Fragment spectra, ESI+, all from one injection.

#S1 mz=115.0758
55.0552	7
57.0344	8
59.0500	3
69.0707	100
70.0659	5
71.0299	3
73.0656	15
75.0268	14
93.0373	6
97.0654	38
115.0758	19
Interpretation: Likely formula C6H10O2 ([M+H]+, ion C6H11O2+). RT = 18.8 min.
Chance of each structure for C6H10O2 [M+H]+: hex-4-enoic acid, CC=CCCC(=O)O 0.07 | 4-methyl-4-pentenoic acid, C=C(C)CCC(=O)O 0.05 | Hexane-2,5-dione, CC(=O)CCC(C)=O 0.05 | none of these 0.83
Assigned peaks: m/z 55.0552 C4H7+ (C2H4O2 lost) | m/z 57.0344 C3H5O+ (C3H6O lost) | m/z 69.0707 C5H9+ (CH2O2 lost) | m/z 73.0656 C4H9O+ (C2H2O lost) | m/z 97.0654 C6H9O+ (H2O lost) | m/z 115.0758 C6H11O2+ (precursor)

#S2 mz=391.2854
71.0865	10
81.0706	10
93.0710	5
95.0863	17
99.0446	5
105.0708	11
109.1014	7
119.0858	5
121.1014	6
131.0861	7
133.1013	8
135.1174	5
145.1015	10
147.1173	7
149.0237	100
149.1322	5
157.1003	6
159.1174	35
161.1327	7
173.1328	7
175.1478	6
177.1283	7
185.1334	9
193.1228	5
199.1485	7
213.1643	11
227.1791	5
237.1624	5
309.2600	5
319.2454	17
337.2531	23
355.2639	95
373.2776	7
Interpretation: Composition C24H39O4+; not identified further. Class: Steroids and steroid derivatives. RT = 18.8 min.
Assigned peaks: m/z 71.0865 C5H11+ | m/z 81.0706 C6H9+ | m/z 93.0710 C7H9+ | m/z 95.0863 C7H11+ | m/z 99.0446 C5H7O2+ | m/z 105.0708 C8H9+ | m/z 109.1014 C8H13+ | m/z 119.0858 C9H11+ | m/z 121.1014 C9H13+ | m/z 131.0861 C10H11+ | m/z 133.1013 C10H13+ | m/z 135.1174 C10H15+ | m/z 145.1015 C11H13+ | m/z 147.1173 C11H15+ | m/z 149.0237 C8H5O3+ | m/z 149.1322 C11H17+ | m/z 159.1174 C12H15+ | m/z 161.1327 C12H17+ | m/z 173.1328 C13H17+ | m/z 177.1283 C12H17O+ | m/z 185.1334 C14H17+ | m/z 193.1228 C12H17O2+ | m/z 199.1485 C15H19+ | m/z 213.1643 C16H21+ | m/z 309.2600 C23H33+ (CH6O4 lost) | m/z 337.2531 C24H33O+ (3 H2O lost) | m/z 355.2639 C24H35O2+ (2 H2O lost)

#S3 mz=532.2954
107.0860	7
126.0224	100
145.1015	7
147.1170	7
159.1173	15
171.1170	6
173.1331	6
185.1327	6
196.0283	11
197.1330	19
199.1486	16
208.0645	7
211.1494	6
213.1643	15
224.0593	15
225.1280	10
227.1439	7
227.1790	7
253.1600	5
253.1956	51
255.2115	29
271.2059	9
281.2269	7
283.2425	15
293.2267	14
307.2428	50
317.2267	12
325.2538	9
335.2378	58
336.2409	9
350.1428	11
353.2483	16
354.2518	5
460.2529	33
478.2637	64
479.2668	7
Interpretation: Likely formula C26H45NO8S ([M+H]+, ion C26H46NO8S+). Class: Steroids and steroid derivatives. RT = 18.9 min.
Chance of each structure for C26H45NO8S [M+H]+: CC(CC(O)C(=O)NCCS(=O)(=O)O)C1CCC2C3C(O)CC4CC(O)CCC4(C)C3CC(O)C12C 0.45 | CC(CC(O)C(=O)NCCS(=O)(=O)O)C1CC(O)C2C3C(O)CC4CC(O)CCC4(C)C3CCC12C 0.07 | none of these 0.48
Assigned peaks: m/z 107.0860 C8H11+ | m/z 126.0224 C2H8NO3S+ | m/z 145.1015 C11H13+ | m/z 147.1170 C11H15+ | m/z 159.1173 C12H15+ | m/z 171.1170 C13H15+ | m/z 173.1331 C13H17+ | m/z 185.1327 C14H17+ | m/z 196.0283 C5H10NO5S+ | m/z 197.1330 C15H17+ | m/z 199.1486 C15H19+ | m/z 208.0645 C7H14NO4S+ | m/z 211.1494 C16H19+ | m/z 213.1643 C16H21+ | m/z 224.0593 C7H14NO5S+ | m/z 225.1280 C16H17O+ | m/z 227.1439 C16H19O+ | m/z 253.1600 C18H21O+ | m/z 253.1956 C19H25+ | m/z 255.2115 C19H27+ | m/z 271.2059 C19H27O+ | m/z 281.2269 C21H29+ | m/z 283.2425 C21H31+ | m/z 307.2428 C23H31+ | m/z 317.2267 C24H29+ | m/z 325.2538 C23H33O+ | m/z 335.2378 C24H31O+ | m/z 353.2483 C24H33O2+ | m/z 460.2529 C26H38NO4S+ (H8O4 lost) | m/z 478.2637 C26H40NO5S+ (3 H2O lost)

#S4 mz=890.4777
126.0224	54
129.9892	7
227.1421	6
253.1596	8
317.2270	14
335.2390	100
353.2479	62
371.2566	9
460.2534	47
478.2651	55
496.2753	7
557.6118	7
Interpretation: No confident match or formula. RT = 19.0 min

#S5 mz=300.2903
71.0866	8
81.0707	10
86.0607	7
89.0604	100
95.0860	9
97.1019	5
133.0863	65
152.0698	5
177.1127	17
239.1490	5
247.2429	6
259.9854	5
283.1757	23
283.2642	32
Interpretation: Composition C18H38NO2+; not identified further. RT = 19.1 min.
Assigned peaks: m/z 71.0866 C5H11+ | m/z 81.0707 C6H9+ | m/z 86.0607 C4H8NO+ | m/z 95.0860 C7H11+ | m/z 97.1019 C7H13+ | m/z 247.2429 C18H31+ (2 H2O + NH3 lost) | m/z 283.2642 C18H35O2+ (NH3 lost)

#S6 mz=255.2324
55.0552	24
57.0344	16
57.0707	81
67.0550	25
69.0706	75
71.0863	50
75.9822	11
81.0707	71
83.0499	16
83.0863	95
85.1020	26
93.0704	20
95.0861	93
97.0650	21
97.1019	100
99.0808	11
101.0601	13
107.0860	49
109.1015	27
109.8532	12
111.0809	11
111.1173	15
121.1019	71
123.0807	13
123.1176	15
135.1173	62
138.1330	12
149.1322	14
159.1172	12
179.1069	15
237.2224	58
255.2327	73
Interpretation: Composition C16H31O2+; not identified further. Class: Fatty Acyls. RT = 19.1 min.
Assigned peaks: m/z 55.0552 C4H7+ | m/z 57.0344 C3H5O+ | m/z 57.0707 C4H9+ | m/z 67.0550 C5H7+ | m/z 69.0706 C5H9+ | m/z 71.0863 C5H11+ | m/z 81.0707 C6H9+ | m/z 83.0499 C5H7O+ | m/z 83.0863 C6H11+ | m/z 85.1020 C6H13+ | m/z 93.0704 C7H9+ | m/z 95.0861 C7H11+ | m/z 97.0650 C6H9O+ | m/z 97.1019 C7H13+ | m/z 99.0808 C6H11O+ | m/z 101.0601 C5H9O2+ | m/z 107.0860 C8H11+ | m/z 109.1015 C8H13+ | m/z 111.0809 C7H11O+ | m/z 111.1173 C8H15+ | m/z 121.1019 C9H13+ | m/z 123.0807 C8H11O+ | m/z 123.1176 C9H15+ | m/z 135.1173 C10H15+ | m/z 237.2224 C16H29O+ (H2O lost) | m/z 255.2327 C16H31O2+ (precursor)

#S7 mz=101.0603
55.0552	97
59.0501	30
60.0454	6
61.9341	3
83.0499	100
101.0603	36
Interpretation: Likely formula C5H8O2 ([M+H]+, ion C5H9O2+). Class: Lactones. RT = 19.1 min.
Chance of each structure for C5H8O2 [M+H]+: Gamma-Valerolactone, CC1CCC(=O)O1 0.27 | 4-ethyloxetan-2-one, CCC1CC(=O)O1 0.04 | 5-valerolactone, O=C1CCCCO1 0.04 | pent-2-enoic acid, CCC=CC(=O)O 0.04 | none of these 0.61
Assigned peaks: m/z 55.0552 C4H7+ (CH2O2 lost) | m/z 59.0501 C3H7O+ (C2H2O lost) | m/z 83.0499 C5H7O+ (H2O lost) | m/z 101.0603 C5H9O2+ (precursor)

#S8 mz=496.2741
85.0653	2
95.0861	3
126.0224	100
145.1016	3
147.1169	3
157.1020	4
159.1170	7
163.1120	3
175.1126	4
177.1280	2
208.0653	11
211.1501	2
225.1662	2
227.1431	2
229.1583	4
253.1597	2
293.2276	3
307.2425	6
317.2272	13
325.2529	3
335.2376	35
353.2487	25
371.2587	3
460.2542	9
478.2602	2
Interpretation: Likely formula C26H41NO6S ([M+H]+, ion C26H42NO6S+). Class: Steroids and steroid derivatives. RT = 19.1 min.
Assigned peaks: m/z 126.0224 C2H8NO3S+ | m/z 159.1170 C12H15+ | m/z 208.0653 C7H14NO4S+ | m/z 307.2425 C23H31+ | m/z 317.2272 C24H29+ | m/z 335.2376 C24H31O+ | m/z 353.2487 C24H33O2+ | m/z 460.2542 C26H38NO4S+ (2 H2O lost)

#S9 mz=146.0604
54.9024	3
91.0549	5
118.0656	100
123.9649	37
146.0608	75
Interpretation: Composition C9H8NO+; not identified further. RT = 19.1 min.
Assigned peaks: m/z 91.0549 C7H7+ (C2HNO lost) | m/z 118.0656 C8H8N+ (CO lost) | m/z 146.0608 C9H8NO+ (precursor)

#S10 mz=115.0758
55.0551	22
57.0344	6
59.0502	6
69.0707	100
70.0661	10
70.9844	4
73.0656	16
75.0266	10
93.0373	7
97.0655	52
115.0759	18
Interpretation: Formula C6H10O2 ([M+H]+), rings plus double bonds: 2. No structure assigned. RT = 19.1 min.
Assigned peaks: m/z 55.0551 C4H7+ (C2H4O2 lost) | m/z 57.0344 C3H5O+ (C3H6O lost) | m/z 59.0502 C3H7O+ (C3H4O lost) | m/z 69.0707 C5H9+ (CH2O2 lost) | m/z 73.0656 C4H9O+ (C2H2O lost) | m/z 97.0655 C6H9O+ (H2O lost) | m/z 115.0759 C6H11O2+ (precursor)

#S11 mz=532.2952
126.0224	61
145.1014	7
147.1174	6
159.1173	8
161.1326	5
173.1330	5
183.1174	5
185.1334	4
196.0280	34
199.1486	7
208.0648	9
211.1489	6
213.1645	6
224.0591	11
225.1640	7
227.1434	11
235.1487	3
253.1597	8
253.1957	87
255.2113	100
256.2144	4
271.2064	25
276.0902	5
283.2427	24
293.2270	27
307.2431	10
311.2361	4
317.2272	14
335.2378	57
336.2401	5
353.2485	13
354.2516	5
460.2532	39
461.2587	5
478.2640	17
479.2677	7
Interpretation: Likely formula C26H45NO8S ([M+H]+, ion C26H46NO8S+). Class: Steroids and steroid derivatives. RT = 19.1 min.
Assigned peaks: m/z 126.0224 C2H8NO3S+ | m/z 145.1014 C11H13+ | m/z 147.1174 C11H15+ | m/z 159.1173 C12H15+ | m/z 161.1326 C12H17+ | m/z 173.1330 C13H17+ | m/z 183.1174 C14H15+ | m/z 185.1334 C14H17+ | m/z 196.0280 C5H10NO5S+ | m/z 199.1486 C15H19+ | m/z 208.0648 C7H14NO4S+ | m/z 211.1489 C16H19+ | m/z 213.1645 C16H21+ | m/z 224.0591 C7H14NO5S+ | m/z 225.1640 C17H21+ | m/z 227.1434 C16H19O+ | m/z 253.1597 C18H21O+ | m/z 253.1957 C19H25+ | m/z 255.2113 C19H27+ | m/z 271.2064 C19H27O+ | m/z 276.0902 C11H18NO5S+ | m/z 283.2427 C21H31+ | m/z 307.2431 C23H31+ | m/z 317.2272 C24H29+ | m/z 335.2378 C24H31O+ | m/z 353.2485 C24H33O2+ | m/z 460.2532 C26H38NO4S+ (H8O4 lost) | m/z 478.2640 C26H40NO5S+ (3 H2O lost)

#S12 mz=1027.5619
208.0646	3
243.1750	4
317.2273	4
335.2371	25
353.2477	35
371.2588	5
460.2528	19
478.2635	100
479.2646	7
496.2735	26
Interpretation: Composition C52H87N2O14S2+; not identified further. Class: Steroids and steroid derivatives. RT = 19.2 min.
Chance of each structure for C26H43NO7S [2M+H]+: 7-oxo-taurodeoxycholate, CC(CCC(=O)NCCS(=O)(=O)O)C1CCC2C3C(=O)CC4CC(O)CCC4(C)C3CC(O)C12C 0.18 | none of these 0.82
Assigned peaks: m/z 371.2588 C24H35O3+ | m/z 460.2528 C26H38NO4S+

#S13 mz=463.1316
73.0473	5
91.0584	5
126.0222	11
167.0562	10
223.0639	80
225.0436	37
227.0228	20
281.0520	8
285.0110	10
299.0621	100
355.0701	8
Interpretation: Composition C23H22F3N2O3S+; not identified further. RT = 19.2 min.
Assigned peaks: m/z 91.0584 C4H11S+ | m/z 126.0222 C2H8NO3S+ | m/z 299.0621 C16H13NO3S+• | m/z 355.0701 C19H10F3N2O2+

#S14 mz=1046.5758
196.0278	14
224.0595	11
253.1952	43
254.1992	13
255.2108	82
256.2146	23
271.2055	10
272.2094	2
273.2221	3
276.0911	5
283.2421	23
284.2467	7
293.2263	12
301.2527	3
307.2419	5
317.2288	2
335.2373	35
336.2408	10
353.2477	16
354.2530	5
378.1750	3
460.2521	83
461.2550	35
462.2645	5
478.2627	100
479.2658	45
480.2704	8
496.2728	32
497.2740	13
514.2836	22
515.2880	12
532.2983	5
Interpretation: Not annotated. RT = 19.2 min

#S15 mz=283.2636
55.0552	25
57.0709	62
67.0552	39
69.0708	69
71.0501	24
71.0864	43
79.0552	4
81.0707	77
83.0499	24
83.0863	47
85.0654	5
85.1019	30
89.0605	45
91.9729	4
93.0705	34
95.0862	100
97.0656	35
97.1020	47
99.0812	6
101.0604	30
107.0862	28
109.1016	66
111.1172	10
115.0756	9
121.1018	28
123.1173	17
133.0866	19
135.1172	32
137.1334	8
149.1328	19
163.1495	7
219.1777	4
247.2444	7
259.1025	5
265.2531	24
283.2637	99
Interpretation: Likely formula C18H34O2 ([M+H]+, ion C18H35O2+). RT = 19.3 min.
Assigned peaks: m/z 55.0552 C4H7+ | m/z 57.0709 C4H9+ | m/z 67.0552 C5H7+ | m/z 69.0708 C5H9+ | m/z 71.0501 C4H7O+ | m/z 71.0864 C5H11+ | m/z 81.0707 C6H9+ | m/z 83.0499 C5H7O+ | m/z 83.0863 C6H11+ | m/z 85.0654 C5H9O+ | m/z 85.1019 C6H13+ | m/z 93.0705 C7H9+ | m/z 95.0862 C7H11+ | m/z 97.0656 C6H9O+ | m/z 97.1020 C7H13+ | m/z 99.0812 C6H11O+ | m/z 101.0604 C5H9O2+ | m/z 107.0862 C8H11+ | m/z 109.1016 C8H13+ | m/z 111.1172 C8H15+ | m/z 115.0756 C6H11O2+ | m/z 121.1018 C9H13+ | m/z 123.1173 C9H15+ | m/z 135.1172 C10H15+ | m/z 137.1334 C10H17+ | m/z 149.1328 C11H17+ | m/z 265.2531 C18H33O+ (H2O lost) | m/z 283.2637 C18H35O2+ (precursor)

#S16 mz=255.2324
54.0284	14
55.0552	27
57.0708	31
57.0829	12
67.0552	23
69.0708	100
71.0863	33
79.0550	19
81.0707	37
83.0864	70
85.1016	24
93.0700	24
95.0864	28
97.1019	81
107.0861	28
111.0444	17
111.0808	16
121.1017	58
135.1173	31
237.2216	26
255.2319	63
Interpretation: Composition C16H31O2+; not identified further. Class: Fatty Acyls. RT = 19.3 min.
Assigned peaks: m/z 55.0552 C4H7+ | m/z 57.0708 C4H9+ | m/z 67.0552 C5H7+ | m/z 69.0708 C5H9+ | m/z 71.0863 C5H11+ | m/z 79.0550 C6H7+ | m/z 81.0707 C6H9+ | m/z 83.0864 C6H11+ | m/z 85.1016 C6H13+ | m/z 93.0700 C7H9+ | m/z 95.0864 C7H11+ | m/z 97.1019 C7H13+ | m/z 107.0861 C8H11+ | m/z 111.0808 C7H11O+ | m/z 121.1017 C9H13+ | m/z 135.1173 C10H15+ | m/z 237.2216 C16H29O+ (H2O lost) | m/z 255.2319 C16H31O2+ (precursor)

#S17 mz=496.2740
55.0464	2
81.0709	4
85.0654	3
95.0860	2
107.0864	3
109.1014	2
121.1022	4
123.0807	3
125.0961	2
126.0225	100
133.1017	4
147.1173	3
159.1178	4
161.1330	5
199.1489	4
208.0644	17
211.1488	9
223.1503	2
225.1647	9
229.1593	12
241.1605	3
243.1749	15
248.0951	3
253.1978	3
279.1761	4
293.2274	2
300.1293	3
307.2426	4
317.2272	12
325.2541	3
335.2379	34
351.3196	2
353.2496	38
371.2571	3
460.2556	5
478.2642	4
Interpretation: Likely formula C26H41NO6S ([M+H]+, ion C26H42NO6S+). Class: Steroids and steroid derivatives. RT = 19.4 min.
Assigned peaks: m/z 81.0709 C6H9+ | m/z 121.1022 C9H13+ | m/z 126.0225 C2H8NO3S+ | m/z 133.1017 C10H13+ | m/z 161.1330 C12H17+ | m/z 208.0644 C7H14NO4S+ | m/z 211.1488 C16H19+ | m/z 225.1647 C17H21+ | m/z 229.1593 C16H21O+ | m/z 243.1749 C17H23O+ | m/z 317.2272 C24H29+ | m/z 335.2379 C24H31O+ | m/z 353.2496 C24H33O2+ | m/z 460.2556 C26H38NO4S+ (2 H2O lost)

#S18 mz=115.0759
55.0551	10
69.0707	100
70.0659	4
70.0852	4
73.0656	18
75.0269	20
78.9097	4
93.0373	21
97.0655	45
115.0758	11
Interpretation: Likely formula C6H10O2 ([M+H]+, ion C6H11O2+). RT = 19.4 min.
Chance of each structure for C6H10O2 [M+H]+: hex-4-enoic acid, CC=CCCC(=O)O 0.07 | 4-methyl-4-pentenoic acid, C=C(C)CCC(=O)O 0.05 | Hexane-2,5-dione, CC(=O)CCC(C)=O 0.05 | none of these 0.83
Assigned peaks: m/z 55.0551 C4H7+ (C2H4O2 lost) | m/z 69.0707 C5H9+ (CH2O2 lost) | m/z 73.0656 C4H9O+ (C2H2O lost) | m/z 97.0655 C6H9O+ (H2O lost) | m/z 115.0758 C6H11O2+ (precursor)

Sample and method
Source: Mus musculus
Instrument: Q-Exactive
Preparation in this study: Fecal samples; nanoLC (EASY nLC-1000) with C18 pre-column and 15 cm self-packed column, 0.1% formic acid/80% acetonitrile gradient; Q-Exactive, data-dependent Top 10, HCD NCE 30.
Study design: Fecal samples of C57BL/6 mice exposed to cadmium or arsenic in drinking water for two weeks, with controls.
This injection: time: 2 weeks exposure; material: feces; method: nanoLC Q-Exactive positive DDA; medium: drinking water; strain: C57BL/6
Title: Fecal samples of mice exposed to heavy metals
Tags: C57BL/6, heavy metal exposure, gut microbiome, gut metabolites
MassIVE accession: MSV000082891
